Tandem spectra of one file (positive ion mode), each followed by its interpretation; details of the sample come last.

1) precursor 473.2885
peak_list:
  - [97.0647, 999, "C6H9O+"]
  - [455.2813, 942]
  - [473.2916, 903, "C28H41O6+ (precursor)"]
  - [189.0907, 808, "C12H13O2+"]
  - [69.0699, 763, "C5H9+"]
  - [71.0491, 714, "C4H7O+"]
  - [111.0803, 588, "C7H11O+"]
  - [437.2696, 576]
  - [95.0854, 540, "C7H11+"]
  - [203.1064, 504, "C13H15O2+"]
  - [107.0853, 493, "C8H11+"]
  - [81.0698, 441, "C6H9+"]
  - [121.1010, 426]
  - [83.0853, 420, "C6H11+"]
  - [57.0701, 367, "C4H9+"]
  - [173.0957, 344, "C12H13O+"]
  - [93.0698, 344, "C7H9+"]
  - [133.1009, 341]
  - [123.1164, 336, "C9H15+"]
  - [177.0895, 328]
  - [135.1166, 321, "C10H15+"]
  - [281.1537, 317, "C19H21O2+"]
The ion is C28H41O6+. RT 283 s.

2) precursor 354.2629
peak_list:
  - [216.1591, 999, "C11H22NO3+"]
  - [198.1486, 110, "C11H20NO2+"]
  - [293.2101, 92, "C18H29O3+ (loss of C2H7NO)"]
  - [275.2000, 87, "C18H27O2+ (loss of C2H9NO2)"]
  - [217.1624, 67]
  - [151.1115, 61, "C10H15O+"]
  - [354.2639, 51, "C20H36NO4+ (precursor)"]
  - [72.0443, 49, "C3H6NO+"]
  - [99.0803, 31]
  - [109.1010, 30]
  - [71.0855, 26]
  - [336.2161, 25]
  - [95.0854, 24]
  - [81.0698, 24]
  - [177.1270, 20]
The ion is C20H36NO4+. RT 285 s.

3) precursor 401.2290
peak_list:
  - [401.2291, 999, "C22H34NaO5+ (precursor)"]
  - [247.1663, 642, "C14H24NaO2+"]
  - [248.1698, 54]
  - [177.0519, 49, "C8H10NaO3+"]
  - [126.0217, 33]
Ion C22H34NaO5+, likely [M+Na]+ of C22H34O5; structure open. RT 285 s.
Possible structures for C22H34O5 [M+Na]+ (probability): Tricycloalternarene 7b, COC1CCC2=C(CC3C(C(C)CCC(O)C(C)(C)O)=CCC3(C)O2)C1=O (9%); Tricycloalternarene 7a, COC1CCC(=O)C2=C1OC1(C)CC=C(C(C)CCC(O)C(C)(C)O)C1C2 (7%); something else (84%)

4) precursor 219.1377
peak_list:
  - [159.1165, 999, "C12H15+ (loss of C2H4O2)"]
  - [219.1374, 984, "C14H19O2+ (precursor)"]
  - [201.1270, 572, "C14H17O+ (loss of H2O)"]
  - [183.1165, 396, "C14H15+ (loss of 2 H2O)"]
  - [161.0957, 245, "C11H13O+ (loss of C3H6O)"]
  - [81.0697, 230, "C6H9+"]
  - [173.1322, 205, "C13H17+ (loss of CH2O2)"]
  - [157.1008, 197, "C12H13+ (loss of C2H6O2)"]
  - [105.0697, 188, "C8H9+"]
  - [131.0853, 168, "C10H11+ (loss of C4H8O2)"]
  - [145.1009, 160, "C11H13+ (loss of C3H6O2)"]
  - [119.0853, 117, "C9H11+"]
  - [117.0696, 103, "C9H9+"]
  - [121.0646, 98, "C8H9O+ (loss of C6H10O)"]
  - [93.0697, 91, "C7H9+"]
  - [133.1009, 90]
  - [155.0852, 87, "C12H11+ (loss of C2H8O2)"]
  - [201.1632, 86]
  - [91.0540, 77, "C7H7+"]
  - [160.1199, 70]
  - [159.0806, 69, "C11H11O+ (loss of C3H8O)"]
  - [163.0749, 66, "C10H11O2+ (loss of C4H8)"]
The ion is C14H19O2+. RT 286 s.

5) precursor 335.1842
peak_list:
  - [335.1839, 999, "C19H27O5+ (precursor)"]
  - [163.1113, 970, "C11H15O+"]
  - [123.0437, 884, "C7H7O2+"]
  - [257.0803, 682]
  - [181.1219, 621, "C11H17O2+"]
  - [285.1478, 610, "C18H21O3+ (loss of CH6O2)"]
  - [267.1373, 593, "C18H19O2+ (loss of CH8O3)"]
  - [95.0489, 579, "C6H7O+"]
  - [317.1740, 542, "C19H25O4+ (loss of H2O)"]
  - [257.1530, 458, "C17H21O2+ (loss of C2H6O3)"]
  - [161.0957, 381, "C11H13O+"]
  - [155.0699, 379, "C8H11O3+"]
  - [121.1009, 335]
  - [239.1425, 321, "C17H19O+ (loss of C2H8O4)"]
  - [225.1268, 241, "C16H17O+"]
  - [303.1582, 234, "C18H23O4+ (loss of CH4O)"]
  - [175.1113, 206, "C12H15O+"]
  - [249.1268, 201, "C18H17O+ (loss of CH10O4)"]
  - [145.1008, 187, "C11H13+"]
  - [299.1638, 165, "C19H23O3+ (loss of 2 H2O)"]
  - [179.1062, 157, "C11H15O2+"]
  - [221.1322, 147, "C17H17+"]
Ion C19H27O5+, likely [M+H]+ of C19H26O5; structure open. RT 286 s.
Possible structures for C19H26O5 [M+H]+ (probability): Methyl nortricycloalternarate, COC(=O)CCC(C)C1=CCC2(C)OC3=C(CC12)C(=O)CCC3O (6%); COC1CCC(=O)C2=C1OC1(C)CC=C(C(C)CCC(=O)O)C1C2 (in silico) (4%); something else (90%)

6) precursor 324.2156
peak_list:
  - [307.1895, 999, "C18H27O4+ (loss of NH3)"]
  - [137.0594, 779, "C8H9O2+"]
  - [109.0646, 407, "C7H9O+"]
  - [161.0956, 227, "C11H13O+"]
  - [289.1792, 173, "C18H25O3+ (loss of H2O + NH3)"]
  - [85.0646, 127, "C5H9O+"]
  - [119.0853, 127, "C9H11+"]
  - [81.0697, 120, "C6H9+"]
  - [308.1930, 119]
  - [93.0697, 117, "C7H9+"]
  - [133.1009, 112]
  - [95.0853, 98, "C7H11+"]
  - [271.1685, 94, "C18H23O2+ (loss of 2 H2O + NH3)"]
  - [137.0956, 87, "C9H13O+"]
  - [121.0645, 84, "C8H9O+"]
  - [135.1164, 80, "C10H15+"]
  - [79.0540, 71, "C6H7+"]
  - [97.0646, 71, "C6H9O+"]
  - [143.0851, 61, "C11H11+"]
  - [71.0490, 60, "C4H7O+"]
  - [147.0800, 56, "C10H11O+"]
  - [165.0906, 55, "C10H13O2+"]
Ion C18H30NO4+, likely [M+NH4]+ of C18H26O4; structure open. RT 287 s.

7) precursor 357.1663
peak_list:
  - [357.1664, 999, "C19H26NaO5+ (precursor)"]
  - [177.0519, 426, "C8H10NaO3+"]
  - [203.1039, 368, "C11H16NaO2+"]
  - [204.1071, 22]
  - [178.0552, 18]
  - [81.0698, 15]
  - [95.0853, 15]
  - [145.1012, 10]
  - [107.0853, 9]
  - [218.0782, 9]
  - [93.0696, 9]
  - [95.0490, 9]
Ion C19H26NaO5+, likely [M+Na]+ of C19H26O5; structure open. RT 287 s.

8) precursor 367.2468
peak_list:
  - [349.2364, 999, "C21H33O4+ (loss of H2O)"]
  - [221.1166, 514, "C13H17O3+"]
  - [81.0697, 471, "C6H9+"]
  - [331.2258, 423, "C21H31O3+ (loss of 2 H2O)"]
  - [123.0437, 388, "C7H7O2+"]
  - [109.1010, 328, "C8H13+"]
  - [95.0853, 323, "C7H11+"]
  - [313.2153, 314, "C21H29O2+ (loss of 3 H2O)"]
  - [141.0543, 291, "C7H9O3+"]
  - [209.1896, 289, "C14H25O+"]
  - [95.0490, 261, "C6H7O+"]
  - [85.0646, 201, "C5H9O+"]
  - [203.1062, 200]
  - [99.0802, 199, "C6H11O+"]
  - [185.0957, 191, "C13H13O+"]
  - [121.1009, 155]
  - [251.1632, 150, "C15H23O3+"]
  - [350.2391, 142]
  - [107.0853, 141, "C8H11+"]
  - [295.2049, 140, "C21H27O+ (loss of H8O4)"]
  - [135.1166, 120, "C10H15+"]
  - [119.0852, 106, "C9H11+"]
The ion is C21H35O5+. RT 287 s.

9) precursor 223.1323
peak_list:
  - [81.0333, 999, "C5H5O+"]
  - [182.1535, 852]
  - [81.0697, 826, "C6H9+"]
  - [95.0853, 568, "C7H11+"]
  - [67.0542, 504, "C5H7+"]
  - [93.0697, 439, "C7H9+"]
  - [123.0801, 407, "C8H11O+"]
  - [95.0489, 359, "C6H7O+"]
  - [107.0489, 329, "C7H7O+"]
  - [135.1165, 319, "C10H15+ (loss of C3H4O3)"]
  - [159.1164, 279, "C12H15+ (loss of CH2O2 + H2O)"]
  - [223.1296, 261]
  - [107.0853, 230, "C8H11+"]
  - [145.0644, 227, "C10H9O+ (loss of C3H10O2)"]
  - [181.1219, 223, "C11H17O2+ (loss of C2H2O)"]
  - [79.0541, 217, "C6H7+"]
  - [121.0645, 213, "C8H9O+"]
  - [53.0388, 202, "C4H5+"]
  - [187.1114, 200, "C13H15O+ (loss of 2 H2O)"]
  - [105.0696, 166, "C8H9+"]
  - [91.0540, 161, "C7H7+"]
  - [131.0853, 158, "C10H11+ (loss of C3H8O3)"]
The ion is C13H19O3+. RT 287 s.

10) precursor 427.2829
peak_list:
  - [409.2724, 999, "C27H37O3+ (loss of H2O)"]
  - [427.2833, 373, "C27H39O4+ (precursor)"]
  - [229.1581, 257, "C16H21O+"]
  - [313.2155, 245, "C21H29O2+"]
  - [238.1796, 209]
  - [410.2765, 201]
  - [121.0645, 153, "C8H9O+"]
  - [179.1062, 115, "C11H15O2+"]
  - [391.2615, 110, "C27H35O2+ (loss of 2 H2O)"]
  - [267.1737, 104, "C19H23O+"]
  - [210.1848, 100]
  - [112.1118, 97]
  - [165.0905, 96, "C10H13O2+"]
  - [124.0754, 90]
  - [123.0801, 87, "C8H11O+"]
  - [137.0958, 76, "C9H13O+"]
  - [109.0646, 68, "C7H9O+"]
  - [95.0853, 63, "C7H11+"]
  - [85.0646, 54, "C5H9O+"]
  - [107.0853, 53, "C8H11+"]
  - [114.0548, 51]
  - [211.1480, 50, "C16H19+"]
The ion is C27H39O4+. RT 288 s.

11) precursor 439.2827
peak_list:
  - [137.1322, 999, "C10H17+"]
  - [181.1583, 300, "C12H21O+"]
  - [107.0853, 254, "C8H11+"]
  - [95.0853, 233, "C7H11+"]
  - [121.1009, 228]
  - [257.1166, 224, "C16H17O3+"]
  - [81.0697, 195, "C6H9+"]
  - [173.0956, 146, "C12H13O+"]
  - [163.1477, 130, "C12H19+"]
  - [83.0854, 127, "C6H11+"]
  - [93.0697, 125, "C7H9+"]
  - [258.1236, 123, "C16H18O3+•"]
  - [135.1166, 120, "C10H15+"]
  - [69.0698, 107, "C5H9+"]
  - [109.1009, 106, "C8H13+"]
  - [111.0802, 106, "C7H11O+"]
  - [57.0701, 95, "C4H9+"]
  - [187.0751, 94, "C12H11O2+"]
  - [123.1165, 90, "C9H15+"]
  - [421.2795, 80]
  - [241.1219, 77, "C16H17O2+"]
  - [97.0646, 72, "C6H9O+"]
The ion is C28H39O4+. RT 288 s.

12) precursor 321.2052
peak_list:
  - [137.0594, 999, "C8H9O2+"]
  - [109.0645, 586, "C7H9O+"]
  - [161.0956, 382, "C11H13O+"]
  - [321.2050, 333, "C19H29O4+ (precursor)"]
  - [85.0646, 228, "C5H9O+"]
  - [93.0696, 169, "C7H9+"]
  - [121.0645, 166, "C8H9O+"]
  - [81.0697, 164, "C6H9+"]
  - [119.0852, 145, "C9H11+"]
  - [133.1008, 134]
  - [97.0645, 121, "C6H9O+"]
  - [137.0955, 113, "C9H13O+"]
  - [143.0851, 92, "C11H11+"]
  - [79.0540, 90, "C6H7+"]
  - [289.1790, 88, "C18H25O3+ (loss of CH4O)"]
  - [91.0540, 87, "C7H7+"]
  - [95.0853, 79, "C7H11+"]
  - [147.0800, 71, "C10H11O+"]
  - [95.0489, 70, "C6H7O+"]
  - [271.1686, 69, "C18H23O2+ (loss of CH6O2)"]
  - [117.0696, 56, "C9H9+"]
  - [131.0852, 48, "C10H11+"]
The ion is C19H29O4+. RT 289 s.

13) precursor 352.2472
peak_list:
  - [307.1894, 999, "C18H27O4+ (loss of C2H7N)"]
  - [81.0697, 538, "C6H9+"]
  - [137.0595, 408, "C8H9O2+"]
  - [95.0853, 406, "C7H11+"]
  - [333.2332, 344]
  - [109.1010, 327, "C8H13+"]
  - [121.1009, 286]
  - [315.2219, 266]
  - [107.0853, 256, "C8H11+"]
  - [85.0646, 250, "C5H9O+"]
  - [93.0697, 245, "C7H9+"]
  - [275.1998, 241, "C18H27O2+ (loss of C2H7NO2)"]
  - [119.0853, 236, "C9H11+"]
  - [223.1220, 230]
  - [109.0645, 227, "C7H9O+"]
  - [133.1010, 224]
  - [82.0730, 198]
  - [95.0489, 183, "C6H7O+"]
  - [161.0959, 181, "C11H13O+"]
  - [352.2457, 177, "C20H34NO4+ (precursor)"]
  - [135.1164, 176, "C10H15+"]
  - [67.0542, 175, "C5H7+"]
Ion C20H34NO4+, likely [M+NH4]+ of C20H30O4; structure open. RT 289 s.

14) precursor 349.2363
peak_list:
  - [349.2366, 999, "C21H33O4+ (precursor)"]
  - [221.1165, 442, "C13H17O3+"]
  - [81.0697, 402, "C6H9+"]
  - [331.2256, 352, "C21H31O3+ (loss of H2O)"]
  - [123.0437, 351, "C7H7O2+"]
  - [209.1895, 291, "C14H25O+"]
  - [109.1010, 282, "C8H13+"]
  - [313.2153, 272, "C21H29O2+ (loss of 2 H2O)"]
  - [141.0543, 257, "C7H9O3+"]
  - [95.0853, 246, "C7H11+"]
  - [95.0489, 202, "C6H7O+"]
  - [203.1062, 172, "C13H15O2+"]
  - [99.0802, 154, "C6H11O+"]
  - [85.0646, 149, "C5H9O+"]
  - [185.0957, 138, "C13H13O+"]
  - [251.1632, 126, "C15H23O3+ (loss of C6H10O)"]
  - [295.2048, 111, "C21H27O+ (loss of 3 H2O)"]
  - [107.0853, 109, "C8H11+"]
  - [121.1009, 103]
  - [135.1165, 99, "C10H15+"]
  - [225.1268, 96]
  - [191.1790, 81, "C14H23+"]
The ion is C21H33O4+. RT 289 s.

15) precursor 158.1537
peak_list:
  - [158.1536, 999, "C9H20NO+ (precursor)"]
  - [102.0911, 268, "C5H12NO+ (loss of C4H8)"]
  - [57.0700, 61, "C4H9+"]
  - [131.0853, 58]
  - [117.0696, 41]
  - [95.0853, 25, "C7H11+ (loss of C2H9NO)"]
  - [129.0696, 17]
  - [144.0931, 16]
  - [105.0697, 15]
  - [69.0698, 15, "C5H9+ (loss of C4H11NO)"]
  - [97.0647, 14]
  - [116.1068, 12, "C6H14NO+ (loss of C3H6)"]
  - [55.0545, 11, "C4H7+"]
  - [83.0854, 10]
  - [91.0540, 10]
  - [142.0774, 10]
  - [81.0697, 9]
  - [79.0541, 8]
  - [67.0542, 8]
  - [93.0696, 8]
  - [103.0944, 7]
  - [97.1010, 7]
Ion C9H20NO+, likely [M+H]+ of C9H19NO; structure open. RT 290 s.

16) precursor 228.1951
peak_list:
  - [95.0853, 999, "C7H11+"]
  - [175.1478, 711, "C13H19+ (loss of 2 H2O + NH3)"]
  - [109.1010, 686, "C8H13+"]
  - [83.0853, 474, "C6H11+"]
  - [81.0697, 439, "C6H9+"]
  - [193.1583, 354, "C13H21O+ (loss of H2O + NH3)"]
  - [97.1010, 334, "C7H13+"]
  - [67.0542, 297, "C5H7+"]
  - [133.1009, 265]
  - [69.0698, 242, "C5H9+"]
  - [119.0853, 198, "C9H11+"]
  - [228.1967, 181, "C13H26NO2+ (precursor)"]
  - [147.1165, 178, "C11H15+ (loss of C2H11NO2)"]
  - [121.1009, 166]
  - [93.0697, 163, "C7H9+"]
  - [210.1131, 155]
  - [55.0544, 150, "C4H7+"]
  - [211.1695, 136, "C13H23O2+ (loss of NH3)"]
  - [111.0802, 135, "C7H11O+"]
  - [175.0878, 132]
  - [151.1477, 126, "C11H19+ (loss of C2H7NO2)"]
  - [107.0853, 126, "C8H11+"]
The ion is C13H26NO2+. Class: Fatty Acyls. RT 290 s.

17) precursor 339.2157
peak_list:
  - [137.0595, 999, "C8H9O2+"]
  - [321.2052, 782, "C19H29O4+ (loss of H2O)"]
  - [109.0646, 456, "C7H9O+"]
  - [161.0957, 362, "C11H13O+"]
  - [85.0646, 215, "C5H9O+"]
  - [81.0697, 187, "C6H9+"]
  - [93.0697, 184, "C7H9+"]
  - [119.0853, 179, "C9H11+"]
  - [121.0646, 170, "C8H9O+"]
  - [289.1793, 161, "C18H25O3+ (loss of CH6O2)"]
  - [133.1010, 145]
  - [137.0957, 135, "C9H13O+"]
  - [271.1686, 113, "C18H23O2+ (loss of CH8O3)"]
  - [322.2076, 111]
  - [97.0647, 111, "C6H9O+"]
  - [95.0853, 99, "C7H11+"]
  - [303.2032, 87]
  - [143.0853, 86, "C11H11+"]
  - [79.0541, 79, "C6H7+"]
  - [91.0541, 78, "C7H7+"]
  - [95.0490, 74, "C6H7O+"]
  - [241.9691, 72]
The ion is C19H31O5+. RT 291 s.

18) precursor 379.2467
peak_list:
  - [343.2257, 999, "C22H31O3+ (loss of 2 H2O)"]
  - [123.0437, 979, "C7H7O2+"]
  - [361.2370, 914, "C22H33O4+ (loss of H2O)"]
  - [189.1634, 862, "C14H21+"]
  - [95.0489, 771, "C6H7O+"]
  - [155.0699, 658, "C8H11O3+"]
  - [109.1010, 572, "C8H13+"]
  - [119.0853, 515, "C9H11+"]
  - [187.1478, 509, "C14H19+"]
  - [121.1010, 479]
  - [145.1008, 447, "C11H13+"]
  - [235.1319, 406, "C14H19O3+"]
  - [311.1996, 402, "C21H27O2+ (loss of CH8O3)"]
  - [147.1165, 355, "C11H15+"]
  - [107.0853, 345, "C8H11+"]
  - [95.0853, 340, "C7H11+"]
  - [133.1009, 332]
  - [81.0697, 318, "C6H9+"]
  - [151.1115, 272, "C10H15O+"]
  - [159.1163, 264, "C12H15+"]
  - [275.2010, 260, "C18H27O2+"]
  - [203.1064, 241, "C13H15O2+"]
Formula only (level 4): ion C22H35O5+; adduct uncertain. RT 291 s.

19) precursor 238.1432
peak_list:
  - [198.1120, 999, "C10H16NO3+ (loss of C3H4)"]
  - [238.1431, 950, "C13H20NO3+ (precursor)"]
  - [178.1222, 854, "C11H16NO+ (loss of C2H4O2)"]
  - [153.0906, 88, "C9H13O2+ (loss of C4H7NO)"]
  - [179.1257, 55]
  - [181.0856, 51, "C10H13O3+ (loss of C3H7N)"]
  - [125.0229, 36]
  - [142.0495, 36]
  - [109.0646, 32]
  - [139.0386, 32]
  - [137.0959, 30]
  - [180.1014, 28]
  - [125.0593, 26]
  - [139.0750, 23]
  - [136.1118, 21]
The ion is C13H20NO3+. RT 291 s.

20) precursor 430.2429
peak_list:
  - [293.2104, 999, "C18H29O3+"]
  - [173.1169, 500, "C9H17O3+"]
  - [139.1115, 423, "C9H15O+"]
  - [151.1114, 333, "C10H15O+"]
  - [322.2367, 254, "C19H32NO3+"]
  - [366.2273, 191, "C20H32NO5+ (loss of CH2O2 + H2O)"]
  - [275.2000, 186, "C18H27O2+"]
  - [99.0802, 179, "C6H11O+"]
  - [177.1271, 153, "C12H17O+"]
  - [155.1062, 147, "C9H15O2+"]
  - [71.0854, 144, "C5H11+"]
  - [211.1323, 133, "C12H19O3+"]
  - [109.1010, 126, "C8H13+"]
  - [294.2138, 109]
  - [154.1223, 87, "C9H16NO+"]
  - [386.2791, 84]
  - [144.0289, 82, "C5H6NO4+"]
  - [208.1329, 78, "C12H18NO2+"]
  - [348.2161, 77, "C20H30NO4+ (loss of CH6O4)"]
  - [304.2261, 68, "C19H30NO2+"]
  - [137.0456, 67]
  - [67.0542, 67, "C5H7+"]
Ion formula probably C21H36NO8+. This ion alone may not settle the call. RT 291 s.

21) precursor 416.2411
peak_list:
  - [188.0550, 999, "C7H10NO5+"]
  - [152.0339, 652, "C7H6NO3+"]
  - [370.2368, 613, "C23H32NO3+ (loss of CH2O2)"]
  - [210.1121, 583, "C11H16NO3+"]
  - [398.2311, 447, "C24H32NO4+ (loss of H2O)"]
  - [173.1319, 430, "C13H17+"]
  - [84.0442, 399, "C4H6NO+"]
  - [416.2418, 390, "C24H34NO5+ (precursor)"]
  - [380.2209, 358, "C24H30NO3+ (loss of 2 H2O)"]
  - [229.1945, 358, "C17H25+"]
  - [166.0859, 300, "C9H12NO2+"]
  - [201.1634, 292, "C15H21+"]
  - [102.0548, 257, "C4H8NO2+"]
  - [159.1164, 249, "C12H15+"]
  - [227.1789, 243, "C17H23+"]
  - [336.1950, 223, "C22H26NO2+ (loss of C2H8O3)"]
  - [170.0444, 198, "C7H8NO4+"]
  - [213.1633, 189, "C16H21+"]
  - [105.0696, 165, "C8H9+"]
  - [354.2054, 164, "C22H28NO3+ (loss of C2H6O2)"]
  - [135.0438, 161, "C8H7O2+"]
  - [326.2100, 154, "C21H28NO2+ (loss of C3H6O3)"]
Ion C24H34NO5+, likely [M+H]+ of C24H33NO5; structure open. RT 292 s.

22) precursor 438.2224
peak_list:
  - [438.2248, 999, "C24H33NNaO5+ (precursor)"]
  - [394.1978, 203, "C22H29NNaO4+ (loss of C2H4O)"]
  - [210.0369, 59, "C7H9NNaO5+"]
  - [420.2352, 39]
  - [395.2011, 26]
  - [269.1868, 9, "C17H26NaO+"]
  - [195.0992, 8]
  - [421.2332, 6]
Ion C24H33NNaO5+, likely [M+Na]+ of C24H33NO5; structure open. RT 292 s.

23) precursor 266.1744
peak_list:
  - [248.1640, 999, "C15H22NO2+ (loss of H2O)"]
  - [136.0755, 147, "C8H10NO+"]
  - [266.1760, 137, "C15H24NO3+ (precursor)"]
  - [249.1665, 73]
  - [230.1535, 54, "C15H20NO+ (loss of 2 H2O)"]
  - [220.1690, 50, "C14H22NO+ (loss of CH2O2)"]
  - [234.1484, 49, "C14H20NO2+ (loss of CH4O)"]
  - [110.0598, 34]
  - [59.0493, 33]
  - [247.1689, 31]
  - [159.1165, 30]
  - [95.0853, 29]
  - [124.0754, 28]
  - [133.1009, 27]
  - [81.0697, 26]
  - [107.0853, 24]
  - [93.0697, 24]
  - [109.1010, 23]
  - [97.1010, 22]
  - [125.0958, 20]
The ion is C15H24NO3+. RT 292 s.

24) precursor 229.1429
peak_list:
  - [211.1324, 999, "C12H19O3+ (loss of H2O)"]
  - [193.1220, 829, "C12H17O2+ (loss of 2 H2O)"]
  - [95.0853, 714, "C7H11+"]
  - [83.0853, 505, "C6H11+"]
  - [109.1010, 454, "C8H13+"]
  - [81.0334, 422, "C5H5O+"]
  - [175.1477, 402]
  - [81.0697, 371, "C6H9+"]
  - [67.0542, 253, "C5H7+"]
  - [97.1010, 242, "C7H13+"]
  - [111.0802, 213, "C7H11O+"]
  - [133.1009, 213]
  - [147.1165, 212, "C11H15+ (loss of CH6O4)"]
  - [119.0853, 196, "C9H11+"]
  - [175.1116, 192, "C12H15O+ (loss of 3 H2O)"]
  - [193.1583, 191]
  - [95.0489, 187, "C6H7O+"]
  - [69.0698, 178, "C5H9+"]
  - [157.1009, 146, "C12H13+ (loss of H8O4)"]
  - [55.0544, 134, "C4H7+"]
  - [93.0697, 134, "C7H9+"]
  - [105.0697, 122, "C8H9+"]
Ion C12H21O4+, likely [M+H]+ of C12H20O4; structure open. RT 292 s.
Possible structures for C12H20O4 [M+H]+ (probability): 9,12-Dioxo-dodecanoic acid, O=CCCC(=O)CCCCCCCC(=O)O (18%); 7-(3-hydroxy-6-oxabicyclo[3.1.0]hexan-2-yl)heptanoic acid, O=C(O)CCCCCCC1C(O)CC2OC21 (4%); something else (78%)

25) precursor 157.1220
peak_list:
  - [69.0698, 999, "C5H9+ (loss of C4H8O2)"]
  - [139.1115, 644, "C9H15O+ (loss of H2O)"]
  - [83.0490, 544, "C5H7O+ (loss of C4H10O)"]
  - [157.1219, 542, "C9H17O2+ (precursor)"]
  - [97.1010, 499, "C7H13+ (loss of C2H4O2)"]
  - [93.0697, 470, "C7H9+ (loss of C2H8O2)"]
  - [55.0544, 380, "C4H7+"]
  - [97.0646, 321, "C6H9O+ (loss of C3H8O)"]
  - [121.1009, 304]
  - [95.0853, 269, "C7H11+ (loss of C2H6O2)"]
  - [81.0697, 242, "C6H9+ (loss of C3H8O2)"]
  - [79.0541, 230, "C6H7+ (loss of C3H10O2)"]
  - [71.0854, 152, "C5H11+ (loss of C4H6O2)"]
  - [67.0542, 138, "C5H7+ (loss of C4H10O2)"]
  - [99.0802, 95, "C6H11O+ (loss of C3H6O)"]
  - [57.0701, 93, "C4H9+"]
  - [57.0337, 70, "C3H5O+"]
  - [111.1166, 66, "C8H15+ (loss of CH2O2)"]
  - [69.0334, 55, "C4H5O+ (loss of C5H12O)"]
  - [83.0853, 54, "C6H11+ (loss of C3H6O2)"]
  - [101.0595, 52, "C5H9O2+ (loss of C4H8)"]
  - [71.0491, 51, "C4H7O+ (loss of C5H10O)"]
The ion is C9H17O2+. RT 293 s.

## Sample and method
Sample origin: Alternaria
MS platform: Q Exactive
Time: 3 weeks
Extract: ethyl acetate
Material: fungal culture extract
Method: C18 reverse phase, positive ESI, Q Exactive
Project: Chemical and Genetic Fungal Diversity
